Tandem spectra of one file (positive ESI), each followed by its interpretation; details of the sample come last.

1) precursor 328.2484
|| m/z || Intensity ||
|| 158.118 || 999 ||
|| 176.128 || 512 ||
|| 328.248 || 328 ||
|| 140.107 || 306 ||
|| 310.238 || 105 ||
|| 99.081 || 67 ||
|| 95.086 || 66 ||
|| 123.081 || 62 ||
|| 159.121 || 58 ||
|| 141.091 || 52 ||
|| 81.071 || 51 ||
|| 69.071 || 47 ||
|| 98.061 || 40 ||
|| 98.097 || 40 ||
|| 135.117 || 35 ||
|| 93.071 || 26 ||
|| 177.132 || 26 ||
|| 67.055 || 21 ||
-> C18H33NO4, [M+H]+, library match (level 2). SMILES CC(C)CC1NC(=O)CCCCCCCC(C)OC(=O)CC1O. tR 9.5 min.
Peaks:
328.248 C18H34NO4+ precursor
310.238 C18H32NO3+ (H2O lost)
176.128 C8H18NO3+ (C10H16O lost)
158.118 C8H16NO2+ (C10H18O2 lost)
140.107 C8H14NO+ (C10H20O3 lost)
135.117 C10H15+ (C8H19NO4 lost)

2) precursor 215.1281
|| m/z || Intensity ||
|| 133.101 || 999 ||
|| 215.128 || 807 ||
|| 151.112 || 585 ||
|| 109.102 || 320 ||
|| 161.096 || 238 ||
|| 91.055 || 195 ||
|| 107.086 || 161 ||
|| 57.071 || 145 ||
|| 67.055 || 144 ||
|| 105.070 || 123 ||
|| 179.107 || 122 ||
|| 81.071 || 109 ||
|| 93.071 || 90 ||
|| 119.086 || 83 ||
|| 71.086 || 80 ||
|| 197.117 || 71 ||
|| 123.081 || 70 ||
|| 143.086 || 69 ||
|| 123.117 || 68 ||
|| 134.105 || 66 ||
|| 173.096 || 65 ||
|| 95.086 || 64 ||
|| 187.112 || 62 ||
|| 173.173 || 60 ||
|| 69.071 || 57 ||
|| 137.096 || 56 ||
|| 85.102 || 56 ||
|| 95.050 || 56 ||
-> The ion is C11H19O4+. Estimated probability 1.00. tR 9.4 min.
Peaks:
215.128 C11H19O4+ precursor
197.117 C11H17O3+ (H2O lost)
179.107 C11H15O2+ (2 H2O lost)
161.096 C11H13O+ (3 H2O lost)
151.112 C10H15O+ (CH2O2 + H2O lost)
143.086 C11H11+ (H8O4 lost)
137.096 C9H13O+ (C2H6O3 lost)
123.117 C9H15+ (C2H4O4 lost)
119.086 C9H11+ (C2H8O4 lost)
109.102 C8H13+ (C3H6O4 lost)
107.086 C8H11+ (C3H8O4 lost)
105.070 C8H9+ (C3H10O4 lost)
95.086 C7H11+ (C4H8O4 lost)
95.050 C6H7O+ (C5H12O3 lost)
93.071 C7H9+ (C4H10O4 lost)
91.055 C7H7+ (C4H12O4 lost)
85.102 C6H13+ (C5H6O4 lost)
81.071 C6H9+ (C5H10O4 lost)
71.086 C5H11+ (C6H8O4 lost)
69.071 C5H9+ (C6H10O4 lost)
67.055 C5H7+ (C6H12O4 lost)
57.071 C4H9+ (C7H10O4 lost)

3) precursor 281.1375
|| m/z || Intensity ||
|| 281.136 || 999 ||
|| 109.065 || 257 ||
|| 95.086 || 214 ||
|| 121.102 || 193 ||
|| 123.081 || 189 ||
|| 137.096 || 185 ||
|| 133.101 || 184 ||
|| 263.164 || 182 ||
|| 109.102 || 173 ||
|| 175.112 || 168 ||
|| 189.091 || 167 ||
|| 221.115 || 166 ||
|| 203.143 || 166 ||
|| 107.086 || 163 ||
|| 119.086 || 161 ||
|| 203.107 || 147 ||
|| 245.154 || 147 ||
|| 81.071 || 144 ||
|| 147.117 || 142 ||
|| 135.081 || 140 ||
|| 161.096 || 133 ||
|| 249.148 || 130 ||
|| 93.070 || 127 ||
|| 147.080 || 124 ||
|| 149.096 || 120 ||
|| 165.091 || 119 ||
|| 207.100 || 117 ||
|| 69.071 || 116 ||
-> Unassigned. tR 9.4 min.

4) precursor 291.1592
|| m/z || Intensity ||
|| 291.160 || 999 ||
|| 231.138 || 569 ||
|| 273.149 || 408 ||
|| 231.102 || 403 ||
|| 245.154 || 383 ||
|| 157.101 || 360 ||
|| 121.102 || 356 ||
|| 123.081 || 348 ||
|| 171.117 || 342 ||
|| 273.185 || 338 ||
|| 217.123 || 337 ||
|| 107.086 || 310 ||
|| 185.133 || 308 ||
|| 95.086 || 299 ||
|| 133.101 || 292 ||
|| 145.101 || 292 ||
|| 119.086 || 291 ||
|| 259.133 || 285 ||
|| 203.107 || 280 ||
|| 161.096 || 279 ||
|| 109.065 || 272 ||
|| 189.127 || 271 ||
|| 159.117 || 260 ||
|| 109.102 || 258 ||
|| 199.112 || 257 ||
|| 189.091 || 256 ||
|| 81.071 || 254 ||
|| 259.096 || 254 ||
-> The ion is C17H23O4+. Estimated probability 1.00. tR 9.5 min.
Peaks:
291.160 C17H23O4+ precursor
273.149 C17H21O3+ (H2O lost)
259.133 C16H19O3+ (CH4O lost)
245.154 C16H21O2+ (CH2O2 lost)
231.138 C15H19O2+ (C2H4O2 lost)
231.102 C14H15O3+ (C3H8O lost)
217.123 C14H17O2+ (C3H6O2 lost)
203.107 C13H15O2+ (C4H8O2 lost)
199.112 C14H15O+ (C3H8O3 lost)
189.127 C13H17O+ (C4H6O3 lost)
189.091 C12H13O2+ (C5H10O2 lost)
185.133 C14H17+ (C3H6O4 lost)
171.117 C13H15+ (C4H8O4 lost)
161.096 C11H13O+ (C6H10O3 lost)
159.117 C12H15+ (C5H8O4 lost)
157.101 C12H13+ (C5H10O4 lost)
145.101 C11H13+ (C6H10O4 lost)
119.086 C9H11+ (C8H12O4 lost)
109.102 C8H13+ (C9H10O4 lost)
109.065 C7H9O+ (C10H14O3 lost)
107.086 C8H11+ (C9H12O4 lost)
95.086 C7H11+ (C10H12O4 lost)
81.071 C6H9+

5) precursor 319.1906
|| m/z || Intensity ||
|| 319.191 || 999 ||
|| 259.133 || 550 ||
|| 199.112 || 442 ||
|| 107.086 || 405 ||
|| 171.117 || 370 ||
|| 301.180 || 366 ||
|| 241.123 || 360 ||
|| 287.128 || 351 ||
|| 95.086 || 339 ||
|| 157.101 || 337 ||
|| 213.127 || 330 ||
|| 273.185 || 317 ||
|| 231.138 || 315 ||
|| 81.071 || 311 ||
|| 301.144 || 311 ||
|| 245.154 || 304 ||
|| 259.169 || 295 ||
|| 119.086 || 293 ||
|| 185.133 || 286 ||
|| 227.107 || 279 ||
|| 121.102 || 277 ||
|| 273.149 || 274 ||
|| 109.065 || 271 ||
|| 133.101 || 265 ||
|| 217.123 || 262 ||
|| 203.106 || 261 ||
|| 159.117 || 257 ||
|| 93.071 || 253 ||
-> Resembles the [M+H]+ spectrum of parthenolide (C=C1C(=O)OC2C1CCC(C)=CCCC1(C)OC21, m/z 249.1485); the precursor differs by +C4H6O. That gives C19H26O4 ([M+H]+). The formula is firmer than the structure. tR 9.4 min.
Peaks:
319.191 C19H27O4+ precursor
301.180 C19H25O3+ (H2O lost)
273.185 C18H25O2+ (CH2O2 lost)
273.149 C17H21O3+ (C2H6O lost)
259.169 C17H23O2+ (C2H4O2 lost)
259.133 C16H19O3+ (C3H8O lost)
245.154 C16H21O2+ (C3H6O2 lost)
241.123 C16H17O2+ (C3H10O2 lost)
231.138 C15H19O2+ (C4H8O2 lost)
217.123 C14H17O2+ (C5H10O2 lost)
213.127 C15H17O+ (C4H10O3 lost)
203.106 C13H15O2+ (C6H12O2 lost)
199.112 C14H15O+ (C5H12O3 lost)
185.133 C14H17+ (C5H10O4 lost)
171.117 C13H15+ (C6H12O4 lost)
159.117 C12H15+ (C7H12O4 lost)
157.101 C12H13+ (C7H14O4 lost)
119.086 C9H11+
109.065 C7H9O+
107.086 C8H11+
95.086 C7H11+
93.071 C7H9+
81.071 C6H9+

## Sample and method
Source given for the study: environmental samples
Preparation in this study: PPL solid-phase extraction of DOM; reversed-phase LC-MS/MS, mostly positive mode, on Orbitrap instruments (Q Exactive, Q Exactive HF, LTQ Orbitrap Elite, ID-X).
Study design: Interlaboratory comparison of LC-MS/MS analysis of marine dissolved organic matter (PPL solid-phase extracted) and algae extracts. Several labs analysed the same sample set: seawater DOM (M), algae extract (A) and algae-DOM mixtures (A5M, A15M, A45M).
Method: laboratory 12
Material: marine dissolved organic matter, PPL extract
Extract: PPL solid-phase extraction
Project: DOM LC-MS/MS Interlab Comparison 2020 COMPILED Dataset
